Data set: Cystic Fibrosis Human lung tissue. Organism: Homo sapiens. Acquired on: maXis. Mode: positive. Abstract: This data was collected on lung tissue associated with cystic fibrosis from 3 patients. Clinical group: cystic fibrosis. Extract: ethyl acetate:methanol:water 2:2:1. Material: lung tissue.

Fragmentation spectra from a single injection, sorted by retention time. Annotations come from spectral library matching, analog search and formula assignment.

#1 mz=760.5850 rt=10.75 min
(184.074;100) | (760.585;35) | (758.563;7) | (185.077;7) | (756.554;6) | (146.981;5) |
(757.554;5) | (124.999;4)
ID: Ion C42H83NO8P+, likely [M+H]+ of C42H82NO8P; structure open.

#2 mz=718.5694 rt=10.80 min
(184.073;100) | (718.574;27) "C40H81NO7P+ (precursor)" | (577.523;6) "C37H69O4+" | (716.557;6) | (186.077;5) | (125.000;4)
ID: Ion C40H81NO7P+, likely [M+H]+ of C40H80NO7P; structure open. Class: Glycerophospholipids.

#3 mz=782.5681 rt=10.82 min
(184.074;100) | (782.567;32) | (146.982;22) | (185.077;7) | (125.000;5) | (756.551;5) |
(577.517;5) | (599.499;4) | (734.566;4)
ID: Ion formula C42H82NNaO8P+; adduct and structure open. Class: Glycerophospholipids.

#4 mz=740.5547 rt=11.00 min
(184.074;100) | (736.576;23) | (185.076;16) | (186.078;10) | (737.577;10) | (603.534;7) "C39H71O4+" |
(738.588;5)
ID: ether phosphatidylcholine; PC O-34:4; C42H78NO7P; [M+H]+.

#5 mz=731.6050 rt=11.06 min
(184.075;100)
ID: Ion formula C41H84N2O6P+; adduct and structure open. Class: Sphingolipids.

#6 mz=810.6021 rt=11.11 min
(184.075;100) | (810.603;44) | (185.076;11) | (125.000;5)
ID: Ion C46H85NO8P+, likely [M+H]+ of C46H84NO8P; structure open. Class: Glycerophospholipids.

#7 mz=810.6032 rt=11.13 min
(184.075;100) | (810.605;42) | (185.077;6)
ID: Ion C46H85NO8P+, likely [M+H]+ of C46H84NO8P; structure open.

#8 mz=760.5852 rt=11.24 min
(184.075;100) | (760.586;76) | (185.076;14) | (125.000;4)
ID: Ion C42H83NO8P+, likely [M+H]+ of C42H82NO8P; structure open. Class: Glycerophospholipids.

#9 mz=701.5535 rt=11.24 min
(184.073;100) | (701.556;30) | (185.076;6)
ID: [M+H]+ of SM 34:2;O2, C39H77N2O6P.

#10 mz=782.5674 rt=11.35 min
(782.569;100) | (184.074;79) | (146.982;58) | (577.521;18) | (599.504;14) | (578.522;8) |
(600.503;7) | (185.077;6) | (723.487;5) "C39H73NaO8P+ (loss of C3H9N)" | (724.492;4) "C38H72NNaO8P+ (loss of C4H10)" | (467.250;3) "C23H41NaO6P+" | (601.506;3)
ID: Ion formula C42H82NNaO8P+; adduct and structure open. Class: Glycerophospholipids.

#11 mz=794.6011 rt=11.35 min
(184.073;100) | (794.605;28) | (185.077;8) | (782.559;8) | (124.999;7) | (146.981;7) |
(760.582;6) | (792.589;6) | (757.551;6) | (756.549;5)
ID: Ion C46H85NO7P+, likely [M+H]+ of C46H84NO7P; structure open. Class: Glycerophospholipids.

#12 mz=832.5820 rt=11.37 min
(832.582;100) "C48H83NO8P+ (precursor)" | (184.073;91) | (337.274;60) "C21H37O3+" | (146.982;46) | (385.274;45) | (649.518;33) |
(650.524;17) | (651.524;11) | (774.519;10) | (773.510;9) "C45H74O8P+ (loss of C3H9N)" | (185.079;8) | (341.298;8) |
(489.250;7) | (628.534;7)
ID: Ion C48H83NO8P+, likely [M+H]+ of C48H82NO8P; structure open. Class: Glycerophospholipids.

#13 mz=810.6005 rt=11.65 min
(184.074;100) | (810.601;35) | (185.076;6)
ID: [M+H]+ of PC 38:4, C46H84NO8P (rule-based lipid annotation). Only the total of carbons and double bonds is known.

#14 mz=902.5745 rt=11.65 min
(625.518;100) | (626.523;42) | (339.289;25) "C21H39O3+" | (627.525;13) | (283.015;8) "C15H8O4P+" | (340.289;6) |
(286.991;6) | (265.254;5) "C18H33O+" | (203.175;5) | (900.576;4)
ID: Ion formula C47H85NO13P+; adduct and structure open. Class: Glycerophospholipids.

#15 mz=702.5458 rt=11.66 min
(184.073;100) | (339.288;20) "C21H39O3+" | (702.553;19) | (340.293;7) | (185.076;6) | (364.262;5)
ID: The ion is best explained as C39H77NO7P+.

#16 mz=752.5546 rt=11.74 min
(184.073;100) | (146.982;33) | (752.548;30) "C43H79NO7P+ (precursor)" | (361.268;21) | (392.290;19) "C20H43NO4P+" | (551.498;13) |
(294.310;10) | (441.237;9) "C23H38O6P+" | (697.469;8) | (484.286;8) | (239.234;8) | (133.100;8) "C10H13+" |
(611.540;7) "C41H71O3+" | (613.558;7) "C41H73O3+"
ID: Ion formula C43H79NO7P+; adduct and structure open. Class: Glycerophospholipids.

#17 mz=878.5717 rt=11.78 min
(601.514;100) | (602.520;55) | (184.073;31) | (599.502;17) "C39H67O4+" | (603.524;17) | (265.249;11) |
(600.506;9) "C35H71NO4P+" | (339.289;8) "C21H39O3+" | (782.556;7) | (337.269;6) | (876.664;6) | (245.224;6) "C18H29+" |
(151.145;5) | (313.270;5) "C19H37O3+"
ID: Lipid: PI 36:3 (C45H81O13P, [M+NH4]+).

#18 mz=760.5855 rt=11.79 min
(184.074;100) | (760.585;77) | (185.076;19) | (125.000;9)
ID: Lipid: PC 34:1 (C42H82NO8P, [M+H]+).

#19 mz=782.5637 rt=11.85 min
(184.073;100) | (782.563;86) "C42H82NNaO8P+ (precursor)" | (146.981;37) | (577.515;13) | (599.497;10) | (600.498;6) "C36H67NNaO4+" |
(578.520;5) | (779.530;5) | (723.485;4)
ID: Ion formula C42H82NNaO8P+; adduct and structure open. Class: Glycerophospholipids.

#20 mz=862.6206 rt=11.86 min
(264.267;100) "C18H34N+" | (520.505;43) | (844.608;29) | (265.270;22) | (282.277;19) "C18H36NO+" | (521.508;17) |
(845.614;17) | (538.517;15) "C34H68NO3+" | (252.266;11) "C17H34N+" | (862.621;10) | (539.520;7) | (502.493;6) |
(184.071;5)
ID: Hex2Cer 18:1;O2/16:0, C46H87NO13, [M+H]+ (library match). Compound class: dihexosylceramide.

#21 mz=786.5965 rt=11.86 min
(184.073;100) | (786.597;29) "C44H85NO8P+ (precursor)" | (337.272;11) "C21H37O3+" | (339.287;11) "C21H39O3+" | (783.563;7) | (782.563;7) |
(185.076;6) | (146.981;6)
ID: Ion formula C44H85NO8P+; adduct and structure open.

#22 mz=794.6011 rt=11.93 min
(184.072;100) | (339.288;50) "C21H39O3+" | (337.272;40) "C21H37O3+" | (794.604;30) "C46H85NO7P+ (precursor)" | (340.291;19) | (338.276;18) |
(195.001;16) | (457.233;12) "C23H38O7P+" | (185.074;9) | (459.246;8) "C23H40O7P+" | (782.565;7) | (146.981;4) |
(341.296;4)
ID: Ion C46H85NO7P+, likely [M+H]+ of C46H84NO7P; structure open. Class: Glycerophospholipids.

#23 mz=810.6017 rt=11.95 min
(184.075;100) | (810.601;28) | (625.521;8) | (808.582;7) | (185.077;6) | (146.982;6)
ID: Ion C46H85NO8P+, likely [M+H]+ of C46H84NO8P; structure open.

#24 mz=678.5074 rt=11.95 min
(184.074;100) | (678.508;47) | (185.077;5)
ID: Ion C36H73NO8P+, likely [M+H]+ of C36H72NO8P; structure open. Class: Glycerophospholipids.

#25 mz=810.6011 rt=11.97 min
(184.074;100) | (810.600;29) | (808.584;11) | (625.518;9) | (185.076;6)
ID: Ion C46H85NO8P+, likely [M+H]+ of C46H84NO8P; structure open. Class: Glycerophospholipids.

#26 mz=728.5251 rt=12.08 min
(184.074;100) | (728.524;45) | (185.074;9) | (339.287;9) "C21H39O3+"
ID: Fragments are those of a phosphatidylcholine. Mass fits PC 32:3, C40H74NO8P, as [M+H]+.

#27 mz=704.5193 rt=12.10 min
(184.072;100) | (704.520;31) "C38H75NO8P+ (precursor)" | (339.286;11) "C21H39O3+" | (702.532;8) | (561.517;7) | (185.075;7) |
(364.257;6) "C18H39NO4P+"
ID: Fragments are those of a phosphatidylcholine. Mass fits PC 30:1, C38H74NO8P, as [M+H]+. Sum composition; the individual chains are not resolved.

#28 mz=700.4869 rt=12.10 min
(184.072;100) | (339.285;47) | (700.484;21) "C38H71NO8P+ (precursor)" | (364.257;13) | (561.522;12) "C37H69O3+" | (365.259;9) |
(340.289;8) | (146.982;8) | (462.296;8) "C23H45NO6P+" | (313.273;8) "C19H37O3+" | (279.274;7) | (247.240;5) "C18H31+" |
(265.254;5) "C18H33O+"
ID: Ion C38H71NO8P+, likely [M+H]+ of C38H70NO8P; structure open. Class: Glycerophospholipids.

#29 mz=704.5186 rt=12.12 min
(184.073;100) | (704.519;36) "C38H75NO8P+ (precursor)" | (185.076;5) | (339.287;5) "C21H39O3+" | (364.260;5) | (702.533;4)
ID: Fragments are those of a phosphatidylcholine. Mass fits PC 30:1, C38H74NO8P, as [M+H]+.

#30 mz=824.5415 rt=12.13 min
(184.073;100) | (146.980;14) | (824.532;12) | (820.615;9) | (185.075;7) | (459.251;7) "C23H40O7P+" |
(822.607;6) | (821.609;6) | (385.271;6) | (756.524;5)
ID: Ion formula C45H79NO10P+; adduct and structure open.

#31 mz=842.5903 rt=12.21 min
(339.290;100) "C21H39O3+" | (389.305;56) "C25H41O3+" | (184.073;38) | (340.293;26) | (385.269;16) "C18H42O6P+" | (390.305;15) |
(341.304;14) "C21H41O3+" | (786.600;7) "C44H85NO8P+ (loss of C2O2)" | (776.529;7) | (161.128;7) | (119.087;6) | (391.312;5) |
(839.621;5) | (840.587;5)
ID: Ion formula C46H85NO10P+; adduct and structure open.

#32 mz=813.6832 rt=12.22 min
(184.074;100) | (810.601;21) | (813.682;16) "C47H94N2O6P+ (precursor)" | (811.604;14) | (625.522;9) "C33H74N2O6P+" | (809.586;8) |
(185.077;8) | (626.516;5)
ID: Ion C47H94N2O6P+, likely [M+H]+ of C47H93N2O6P; structure open. Class: Sphingolipids.

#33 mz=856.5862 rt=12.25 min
(184.074;100) | (856.588;35) "C50H83NO8P+ (precursor)" | (577.519;13) "C37H69O4+" | (185.074;9) | (578.524;7) | (854.576;5)
ID: Level 3: PC 42:9 | C50H82NO8P | [M+H]+. Only the total of carbons and double bonds is known.
